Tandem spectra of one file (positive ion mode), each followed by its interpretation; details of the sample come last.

{"spectrum": 1, "parent_mz": 231.1378, "precursor_charge": "1+", "ions": [[105.070, 4.7, "C8H9+"], [119.085, 5.0, "C9H11+"], [143.086, 5.4, "C11H11+ (C4H8O2 lost)"], [161.133, 18.2, "C12H17+ (C3H2O2 lost)"], [171.117, 9.8, "C13H15+ (C2H4O2 lost)"], [185.132, 6.1, "C14H17+ (CH2O2 lost)"], [189.127, 100.0, "C13H17O+ (C2H2O lost)"], [190.131, 4.8], [203.143, 12.7, "C14H19O+ (CO lost)"], [231.138, 45.7, "C15H19O2+ precursor"]]}
Annotation: The ion is C15H19O2+. (p = 1.00). RT = 178 s

{"spectrum": 2, "parent_mz": 301.1180, "precursor_charge": "1+", "ions": [[51.990, 5.6], [70.992, 6.0], [84.081, 12.2, "C5H10N+"], [91.054, 7.0, "C7H7+"], [103.054, 6.3, "C8H7+"], [107.049, 9.3, "C7H7O+"], [121.066, 6.5, "C8H9O+"], [131.049, 10.5, "C9H7O+"], [194.098, 9.5], [212.107, 52.7, "C14H14NO+ (C2H3NO3 lost)"], [228.104, 6.7], [256.097, 100.0, "C15H14NO3+ (CH3NO lost)"], [258.112, 59.7, "C15H16NO3+ (HNCO lost)"], [283.107, 31.5, "C16H15N2O3+ (H2O lost)"], [283.203, 6.6], [284.091, 43.8, "C16H14NO4+ (NH3 lost)"], [301.120, 11.2, "C16H17N2O4+ precursor"]]}
Annotation: The ion is C16H17N2O4+. (p = 1.00). RT = 176 s

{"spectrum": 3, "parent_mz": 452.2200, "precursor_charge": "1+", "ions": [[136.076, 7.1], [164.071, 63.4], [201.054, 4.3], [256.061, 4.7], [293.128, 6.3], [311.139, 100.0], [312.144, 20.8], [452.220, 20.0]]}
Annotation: Unassigned. RT = 188 s

{"spectrum": 4, "parent_mz": 266.1383, "precursor_charge": "1+", "ions": [[87.044, 4.1, "C4H7O2+"], [100.076, 100.0, "C5H10NO+"], [107.049, 26.9, "C7H7O+"], [118.086, 46.4, "C5H12NO2+"], [206.081, 8.3, "C11H12NO3+ (C3H8O lost)"], [248.139, 31.2], [266.138, 9.2, "C14H20NO4+ precursor"]]}
Annotation: The ion is C14H20NO4+. (p = 1.00). RT = 171 s

{"spectrum": 5, "parent_mz": 271.2053, "precursor_charge": "1+", "ions": [[50.078, 5.6], [81.070, 7.9, "C6H9+"], [84.081, 4.6], [91.914, 6.1], [145.101, 6.2, "C11H13+"], [147.118, 5.2, "C11H15+"], [157.101, 5.2, "C12H13+"], [159.117, 24.0, "C12H15+"], [161.132, 6.5, "C12H17+"], [171.116, 6.6, "C13H15+"], [253.195, 57.1, "C19H25+ (H2O lost)"], [271.205, 100.0, "C19H27O+ precursor"]]}
Annotation: The ion is C19H27O+. Likely class: Steroids and steroid derivatives. (p = 1.00). RT = 174 s

{"spectrum": 6, "parent_mz": 292.1176, "precursor_charge": "1+", "ions": [[90.089, 4.4], [105.988, 4.1], [160.040, 5.3, "C9H6NO2+"], [222.112, 6.7, "C12H16NO3+ (C3H2O2 lost)"], [250.107, 100.0, "C13H16NO4+ (C2H2O lost)"], [274.106, 34.4, "C15H16NO4+ (H2O lost)"], [275.111, 12.0], [292.118, 77.5, "C15H18NO5+ precursor"]]}
Annotation: The ion is C15H18NO5+. (p = 0.98). RT = 169 s

{"spectrum": 7, "parent_mz": 210.1123, "precursor_charge": "1+", "ions": [[95.086, 4.7, "C7H11+"], [123.081, 5.5, "C8H11O+ (C3H5NO2 lost)"], [124.076, 100.0, "C7H10NO+ (C4H6O2 lost)"], [164.107, 7.8, "C10H14NO+ (CH2O2 lost)"], [167.070, 4.8, "C9H11O3+ (C2H5N lost)"], [192.102, 16.3, "C11H14NO2+ (H2O lost)"], [204.816, 4.5], [210.113, 35.5, "C11H16NO3+ precursor"]]}
Annotation: Ion C11H16NO3+, likely [M+H]+ of C11H15NO3; structure open. (p = 0.76). RT = 189 s

{"spectrum": 8, "parent_mz": 357.1422, "precursor_charge": "1+", "ions": [[72.081, 5.7, "C4H10N+"], [86.097, 4.9, "C5H12N+"], [126.153, 5.3], [142.951, 5.5], [163.060, 37.2, "C6H11O5+"], [190.236, 6.2], [217.071, 25.9, "C10H12NNaO3+•"], [224.279, 5.4], [299.866, 5.5], [357.142, 100.0, "C17H22N2NaO5+ precursor"]]}
Annotation: The ion is C17H22N2NaO5+. This ion alone may not settle the call. (p = 0.94). RT = 174 s

{"spectrum": 9, "parent_mz": 267.1341, "precursor_charge": "1+", "ions": [[69.907, 4.2], [84.081, 5.6, "C5H10N+"], [100.076, 72.7, "C5H10NO+"], [101.079, 10.3], [107.049, 21.9, "C7H7O+"], [118.086, 37.1, "C5H12NO2+"], [147.055, 8.1, "C8H7N2O+"], [166.050, 9.2, "C8H8NO3+"], [178.123, 65.6, "C11H16NO+ (C2H3NO3 lost)"], [211.146, 6.1], [215.037, 6.2], [222.112, 100.0, "C12H16NO3+ (CH3NO lost)"], [224.128, 54.0, "C12H18NO3+ (HNCO lost)"], [249.123, 26.7, "C13H17N2O3+ (H2O lost)"], [249.146, 6.4], [250.106, 54.0, "C13H16NO4+ (NH3 lost)"], [255.868, 5.4], [267.134, 10.4, "C13H19N2O4+ precursor"]]}
Annotation: The ion is C13H19N2O4+. (p = 0.97). RT = 170 s

{"spectrum": 10, "parent_mz": 331.1174, "precursor_charge": "1+", "ions": [[123.044, 15.5, "C7H7O2+"], [149.060, 100.0, "C9H9O2+"], [161.060, 4.8, "C10H9O2+"], [165.055, 10.3, "C9H9O3+"], [295.096, 10.4, "C18H15O4+ (2 H2O lost)"], [313.106, 15.5, "C18H17O5+ (H2O lost)"]]}
Annotation: Ion C18H19O6+, likely [M+H]+ of C18H18O6; structure open. Likely class: Furanoid lignans. (p = 0.99). RT = 181 s.
Structure candidates for C18H18O6 [M+H]+, most likely first: 13% 3,4-bis[(3,4-dihydroxyphenyl)methyl]oxolan-2-one, O=C1OCC(Cc2ccc(O)c(O)c2)C1Cc1ccc(O)c(O)c1; 6% O=C1OCC(Cc2cc(O)cc(O)c2)C1Cc1cc(O)cc(O)c1 (in silico); 81% other

{"spectrum": 11, "parent_mz": 145.1011, "precursor_charge": "1+", "ions": [[91.054, 2.9, "C7H7+ (C4H6 lost)"], [105.070, 15.2, "C8H9+ (C3H4 lost)"], [115.054, 1.3, "C9H7+ (C2H6 lost)"], [117.033, 0.7], [117.070, 8.2, "C9H9+ (C2H4 lost)"], [118.065, 7.4], [121.966, 3.6], [122.019, 14.7], [129.070, 2.3, "C10H9+ (CH4 lost)"], [130.078, 7.7, "C10H10+•"], [143.086, 3.2], [145.101, 100.0, "C11H13+ precursor"]]}
Annotation: The ion is C11H13+. (p = 1.00). RT = 178 s.
Structure candidates for C11H14O [M+H-H2O]+, most likely first: 4% 4-methyl-1,2,3,4-tetrahydronaphthalen-1-ol, CC1CCC(O)c2ccccc21; 4% 1-methyl-3,4-dihydro-2H-naphthalen-1-ol, CC1(O)CCCc2ccccc21; 3% 2,2-dimethyl-1,3-dihydroinden-1-ol, CC1(C)Cc2ccccc2C1O; 89% other

{"spectrum": 12, "parent_mz": 442.2699, "precursor_charge": "1+", "ions": [[72.081, 40.3, "C4H10N+"], [107.049, 16.2, "C7H7O+"], [149.060, 5.5, "C9H9O2+"], [205.133, 16.7, "C12H17N2O+"], [206.118, 100.0, "C12H16NO2+"], [207.121, 4.6], [220.134, 7.3, "C13H18NO2+"], [276.207, 6.7, "C16H26N3O+"], [277.191, 6.1, "C16H25N2O2+"], [294.217, 7.0, "C16H28N3O2+"], [425.245, 5.0, "C25H33N2O4+ (NH3 lost)"], [442.270, 53.1, "C25H36N3O4+ precursor"]]}
Annotation: Ion C25H36N3O4+, likely [M+H]+ of C25H35N3O4; structure open. (p = 0.97). RT = 168 s.
Structure candidates for C25H35N3O4 [M+H]+, most likely first: 17% NCCCCN(CCCNC(=O)CCc1ccc(O)cc1)C(=O)CCc1ccc(O)cc1 (in silico); 3% O=C(CCc1ccc(O)cc1)NCCCCNCCCNC(=O)CCc1ccc(O)cc1 (in silico); 80% other

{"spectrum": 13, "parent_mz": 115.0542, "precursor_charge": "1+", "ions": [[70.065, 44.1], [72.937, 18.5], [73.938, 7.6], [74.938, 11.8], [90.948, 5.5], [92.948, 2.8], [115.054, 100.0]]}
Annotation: No annotation. RT = 165 s

{"spectrum": 14, "parent_mz": 165.0909, "precursor_charge": "1+", "ions": [[91.054, 29.3, "C7H7+ (C3H6O2 lost)"], [93.070, 4.1, "C7H9+ (C3H4O2 lost)"], [119.086, 100.0, "C9H11+ (CH2O2 lost)"], [120.089, 4.1], [137.096, 21.8, "C9H13O+ (CO lost)"], [147.080, 7.5, "C10H11O+ (H2O lost)"], [165.091, 13.3, "C10H13O2+ precursor"]]}
Annotation: The ion is C10H13O2+. (p = 1.00). RT = 164 s

{"spectrum": 15, "parent_mz": 105.0698, "precursor_charge": "1+", "ions": [[53.039, 8.2, "C4H5+ (C4H4 lost)"], [54.964, 1.1], [58.066, 2.1], [64.928, 1.6], [79.054, 24.1, "C6H7+ (C2H2 lost)"], [95.049, 4.3], [97.008, 2.4], [103.054, 15.8], [105.070, 100.0, "C8H9+ precursor"]]}
Annotation: The ion is C8H9+. (p = 1.00). RT = 179 s

{"spectrum": 16, "parent_mz": 443.2287, "precursor_charge": "1+", "ions": [[54.018, 5.2], [60.056, 9.4], [72.081, 78.7, "C4H10N+"], [86.097, 12.2, "C5H12N+"], [97.076, 34.0, "C5H9N2+"], [114.103, 100.0, "C5H12N3+"], [131.129, 40.6, "C5H15N4+"], [225.092, 8.9], [267.103, 10.5], [269.924, 7.3], [341.422, 7.7], [443.229, 80.7, "C23H31N4O5+ precursor"]]}
Annotation: Ion C23H31N4O5+, likely [M+H]+ of C23H30N4O5; structure open. (p = 0.96). RT = 186 s

{"spectrum": 17, "parent_mz": 309.2054, "precursor_charge": "1+", "ions": [[57.034, 9.6, "C3H5O+"], [67.055, 37.0, "C5H7+"], [71.049, 10.7, "C4H7O+"], [79.054, 33.0, "C6H7+"], [81.034, 37.2, "C5H5O+"], [81.070, 100.0, "C6H9+"], [91.054, 9.5, "C7H7+"], [93.070, 41.0, "C7H9+"], [95.049, 25.9, "C6H7O+"], [95.086, 40.9, "C7H11+"], [99.080, 48.9, "C6H11O+"], [105.070, 9.7, "C8H9+"], [107.049, 14.4, "C7H7O+"], [107.085, 24.1, "C8H11+"], [109.065, 58.1, "C7H9O+"], [109.101, 9.4, "C8H13+"], [123.081, 34.6, "C8H11O+"], [131.086, 13.5, "C10H11+"], [135.117, 26.4, "C10H15+"], [145.065, 14.5, "C10H9O+"], [159.117, 29.7, "C12H15+"], [177.127, 14.1, "C12H17O+"], [187.112, 24.6], [195.138, 13.3, "C12H19O2+"], [217.160, 10.2, "C15H21O+ (C3H8O3 lost)"], [273.185, 13.6, "C18H25O2+ (2 H2O lost)"], [291.195, 73.1, "C18H27O3+ (H2O lost)"], [309.207, 34.0, "C18H29O4+ precursor"]]}
Annotation: The ion is C18H29O4+. (p = 1.00). RT = 184 s

{"spectrum": 18, "parent_mz": 439.1862, "precursor_charge": "1+", "ions": [[72.081, 35.7, "C4H10N+"], [201.055, 100.0, "C12H9O3+"], [256.060, 63.8, "C14H10NO4+"], [291.064, 6.8, "C18H11O4+"], [298.107, 20.1, "C17H16NO4+"], [315.132, 5.3], [323.091, 44.2, "C19H15O5+"], [422.160, 30.7, "C24H24NO6+ (NH3 lost)"], [439.187, 51.2, "C24H27N2O6+ precursor"]]}
Annotation: Tentative composition C24H27N2O6+. (p = 0.88). RT = 177 s

{"spectrum": 19, "parent_mz": 189.0910, "precursor_charge": "1+", "ions": [[67.055, 5.1, "C5H7+"], [91.054, 16.5, "C7H7+ (C5H6O2 lost)"], [105.070, 11.2, "C8H9+ (C4H4O2 lost)"], [117.070, 9.9, "C9H9+ (C3H4O2 lost)"], [119.085, 6.0, "C9H11+ (C3H2O2 lost)"], [128.062, 6.4], [133.065, 9.0, "C9H9O+ (C3H4O lost)"], [133.101, 17.7, "C10H13+ (C2O2 lost)"], [143.086, 37.1, "C11H11+ (CH2O2 lost)"], [145.101, 6.3, "C11H13+ (CO2 lost)"], [147.080, 9.6, "C10H11O+ (C2H2O lost)"], [161.096, 100.0, "C11H13O+ (CO lost)"], [171.080, 12.2, "C12H11O+ (H2O lost)"], [189.091, 78.8, "C12H13O2+ precursor"]]}
Annotation: The ion is C12H13O2+. (p = 1.00). RT = 164 s

{"spectrum": 20, "parent_mz": 187.1482, "precursor_charge": "1+", "ions": [[57.070, 5.6, "C4H9+"], [88.022, 4.4], [105.070, 9.6, "C8H9+ (C6H10 lost)"], [131.086, 44.5, "C10H11+ (C4H8 lost)"], [143.025, 3.9], [145.101, 83.7, "C11H13+ (C3H6 lost)"], [146.060, 9.2], [152.031, 22.3], [159.117, 4.5, "C12H15+ (C2H4 lost)"], [187.148, 100.0, "C14H19+ precursor"]]}
Annotation: The ion is C14H19+. (p = 1.00). RT = 179 s

{"spectrum": 21, "parent_mz": 203.1431, "precursor_charge": "1+", "ions": [[119.086, 51.9, "C9H11+ (C5H8O lost)"], [133.065, 4.1, "C9H9O+ (C5H10 lost)"], [157.101, 4.1, "C12H13+ (C2H6O lost)"], [159.117, 100.0, "C12H15+ (C2H4O lost)"], [185.132, 6.4, "C14H17+ (H2O lost)"], [203.143, 37.1, "C14H19O+ precursor"]]}
Annotation: The ion is C14H19O+. May be an in-source fragment. (p = 0.99). RT = 177 s

{"spectrum": 22, "parent_mz": 221.1537, "precursor_charge": "1+", "ions": [[69.070, 4.7, "C5H9+"], [71.049, 5.0, "C4H7O+"], [81.070, 6.2, "C6H9+"], [93.070, 11.6, "C7H9+"], [95.085, 7.3, "C7H11+"], [105.070, 16.6, "C8H9+"], [107.086, 12.2, "C8H11+"], [119.085, 31.5, "C9H11+"], [121.101, 20.5, "C9H13+"], [133.101, 15.3, "C10H13+ (C4H8O2 lost)"], [147.117, 8.5, "C11H15+ (C3H6O2 lost)"], [159.117, 17.1, "C12H15+ (C2H6O2 lost)"], [161.132, 100.0, "C12H17+ (C2H4O2 lost)"], [162.136, 4.3], [175.148, 20.2, "C13H19+ (CH2O2 lost)"], [185.132, 8.9, "C14H17+ (2 H2O lost)"], [203.143, 20.6, "C14H19O+ (H2O lost)"], [221.154, 27.9, "C14H21O2+ precursor"]]}
Annotation: Ion C14H21O2+, likely [M+H]+ of C14H20O2; structure open. (p = 0.85). RT = 178 s

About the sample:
Source: Mus musculus
Instrument: Q Exactive
Run details: time: day 48; strain: C57BL/6N; social defeat: SHC; setting: normal light:dark cycle; method: C18 reverse phase, positive mode, Q Exactive; latitude and longitude as deposited: 40.10 N, 107.25 W; treatment: heat-killed Mycobacterium vaccae immunization (vs vehicle); material: feces
Data set: ONR Primary - Stool
